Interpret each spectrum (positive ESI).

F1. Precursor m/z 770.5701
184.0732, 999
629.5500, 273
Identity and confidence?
The ion is C43H81NO8P+. Class: Glycerophospholipids. (p = 1.00). Observed at 15.0 min. Energy setting: 30.
Peak assignments: 629.5500: C41H73O4+; 184.0732: C5H15NO4P+

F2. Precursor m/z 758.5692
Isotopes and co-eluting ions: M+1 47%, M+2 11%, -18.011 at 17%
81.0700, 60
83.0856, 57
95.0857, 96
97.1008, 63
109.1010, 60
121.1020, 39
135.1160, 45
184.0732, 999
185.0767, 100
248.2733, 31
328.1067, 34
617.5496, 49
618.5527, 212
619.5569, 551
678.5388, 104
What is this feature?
Level 3: PC 34:2 | C42H80NO8P | [M+H]+. Observed at 15.0 min. Energy setting: 30.
Peak assignments: 617.5496: C40H73O4+; 184.0732: C5H15NO4P+; 135.1160: C10H15+; 109.1010: C8H13+; 97.1008: C7H13+; 95.0857: C7H11+; 83.0856: C6H11+; 81.0700: C6H9+

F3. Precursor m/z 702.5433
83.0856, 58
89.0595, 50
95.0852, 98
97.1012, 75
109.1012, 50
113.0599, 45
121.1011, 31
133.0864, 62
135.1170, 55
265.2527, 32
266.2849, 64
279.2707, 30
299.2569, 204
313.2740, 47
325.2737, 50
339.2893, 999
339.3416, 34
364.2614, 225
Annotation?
Ion C39H77NO7P+, likely [M+H]+ of C39H76NO7P; structure open. Class: Glycerophospholipids. (p = 0.94). Observed at 15.0 min. Energy setting: 30.
Peak assignments: 364.2614: C18H39NO4P+; 339.2893: C21H39O3+; 325.2737: C20H37O3+; 313.2740: C19H37O3+; 299.2569: C18H35O3+; 135.1170: C10H15+; 113.0599: C6H9O2+; 109.1012: C8H13+; 97.1012: C7H13+; 95.0852: C7H11+; 83.0856: C6H11+

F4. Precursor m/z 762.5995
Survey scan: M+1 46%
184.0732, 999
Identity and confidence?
[M+H]+ of PC 34:0, C42H84NO8P (rule-based lipid annotation). Observed at 15.0 min. Energy setting: 30.
Peak assignments: 184.0732: C5H15NO4P+

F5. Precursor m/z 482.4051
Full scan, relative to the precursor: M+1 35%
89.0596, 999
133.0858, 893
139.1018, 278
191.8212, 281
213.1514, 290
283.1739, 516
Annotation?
Ion C25H56NO7+, likely [M+NH4]+ of C25H52O7; structure open. Class: Organooxygen compounds. (p = 0.96). Observed at 15.0 min. Energy setting: 30.
Structure candidates for C25H52O7 [M+NH4]+, most likely first: CCCCCCCCCCCCCOCCOCCOCCOCCOCCOCCO (30%); CCCCCCCCCCCC(C)OCCOCCOCCOCCOCCOCCO (in silico) (4%); CC(C)CCCCCCCCCCOCCOCCOCCOCCOCCOCCO (3%); not listed (63%)
Peak assignments: 283.1739: C12H27O7+

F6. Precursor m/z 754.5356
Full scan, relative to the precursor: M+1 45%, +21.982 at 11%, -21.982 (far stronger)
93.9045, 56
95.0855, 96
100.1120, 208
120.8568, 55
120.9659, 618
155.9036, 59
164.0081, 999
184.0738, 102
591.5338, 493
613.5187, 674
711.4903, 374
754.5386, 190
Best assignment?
The ion is C40H78NNaO8P+. (p = 0.97). Observed at 15.0 min. Energy setting: 30.
Peak assignments: 754.5386: precursor; 711.4903: C38H73NaO8P+ (loss of C2H5N); 591.5338: C38H71O4+; 164.0081: C2H8NNaO4P+; 100.1120: C6H14N+; 95.0855: C7H11+

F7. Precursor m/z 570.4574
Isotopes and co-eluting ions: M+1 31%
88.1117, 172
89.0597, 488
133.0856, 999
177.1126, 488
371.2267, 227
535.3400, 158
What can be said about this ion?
Ion C29H64NO9+, likely [M+NH4]+ of C29H60O9; structure open. Class: Organooxygen compounds. (p = 0.93). Observed at 15.0 min. Energy setting: 30.
Structure candidates for C29H60O9 [M+NH4]+, most likely first: CCCCCCCCCCCC(C)OCCOCCOCCOCCOCCOCCOCCOCCO (26%); CCCCCCCCCCCCCOCCOCCOCCOCCOCCOCCOCCOCCO (14%); CCCCCCCCCCC(CC)OCCOCCOCCOCCOCCOCCOCCOCCO (in silico) (4%); CCCCCCC(CCCCCC)OCCOCCOCCOCCOCCOCCOCCOCCO (in silico) (3%); not listed (53%)
Peak assignments: 371.2267: C16H35O9+; 177.1126: C8H17O4+; 133.0856: C6H13O3+; 89.0597: C4H9O2+

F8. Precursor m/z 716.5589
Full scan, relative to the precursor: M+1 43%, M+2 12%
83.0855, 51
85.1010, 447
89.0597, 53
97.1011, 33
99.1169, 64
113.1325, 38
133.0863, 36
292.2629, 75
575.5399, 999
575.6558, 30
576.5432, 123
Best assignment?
The ion is C40H79NO7P+. Class: Glycerophospholipids. (p = 0.97). Observed at 15.0 min. Energy setting: 30.
Peak assignments: 575.5399: C38H71O3+; 292.2629: C19H34NO+; 99.1169: C7H15+; 85.1010: C6H13+; 83.0855: C6H11+

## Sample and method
Mass spectrometer: Thermo Orbitrap ID-X Tribrid
Method: positive mode lipidomics, C18
Run type: pooled QC
Sample: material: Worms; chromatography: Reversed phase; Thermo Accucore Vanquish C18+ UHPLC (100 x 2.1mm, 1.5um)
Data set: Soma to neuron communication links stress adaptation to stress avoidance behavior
